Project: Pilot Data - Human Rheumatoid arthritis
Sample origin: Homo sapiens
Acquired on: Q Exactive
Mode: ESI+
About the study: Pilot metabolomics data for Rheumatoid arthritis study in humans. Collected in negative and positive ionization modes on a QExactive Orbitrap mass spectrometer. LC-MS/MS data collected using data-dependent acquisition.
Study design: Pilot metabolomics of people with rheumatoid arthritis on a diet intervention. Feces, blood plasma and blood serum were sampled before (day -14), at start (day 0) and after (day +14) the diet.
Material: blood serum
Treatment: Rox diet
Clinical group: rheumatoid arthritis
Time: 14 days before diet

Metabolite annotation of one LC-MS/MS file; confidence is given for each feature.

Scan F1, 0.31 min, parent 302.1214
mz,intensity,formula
70.065,4,
80.948,13,
82.945,4,
140.068,6,C5H11NNaO2+
143.032,70,C4H8NaO4+
170.093,4,
182.079,96,C7H13NNaO3+
201.061,5,
202.069,5,C6H13NNaO5+
204.100,4,
222.110,6,C10H17NNaO3+
225.879,3,
240.123,3,
258.132,5,C10H21NNaO5+
266.101,4,
284.113,4,
302.121,100,precursor
-> C11H21NNaO7+; most likely C11H21NO7 as [M+Na]+. No structure assigned. Estimated probability 0.98.
Possible structures for C11H21NO7 [M+Na]+ (probability): 13% CC(C)C(NC(C=O)C(O)C(O)C(O)CO)C(=O)O; 5% N-(1-deoxy-fructopyranos-1-yl)-valine betaine, CC(C)C(NCC1(O)OCC(O)C(O)C1O)C(=O)O; 82% none of these

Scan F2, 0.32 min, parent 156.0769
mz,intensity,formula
83.061,3,
95.060,6,C5H7N2+
110.071,100,C5H8N3+ histidine immonium
156.077,19,precursor
-> histidine, NC(Cc1c[nH]cn1)C(=O)O; C6H9N3O2, [M+H]+. No standard was run. Estimated probability 0.91.
Possible structures for C6H9N3O2 [M+H]+ (probability): 91% histidine, NC(Cc1c[nH]cn1)C(=O)O; 9% none of these

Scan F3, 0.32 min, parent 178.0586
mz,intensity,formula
62.982,11,
119.049,6,C6H5N3+•
120.003,5,
123.850,2,
133.037,21,C5H6N2NaO+
178.059,100,precursor
-> histidine, NC(Cc1c[nH]cn1)C(=O)O; C6H9N3O2, [M+Na]+. No standard was run. Estimated probability 0.93.
Possible structures for C6H9N3O2 [M+Na]+ (probability): 93% histidine, NC(Cc1c[nH]cn1)C(=O)O; 7% none of these
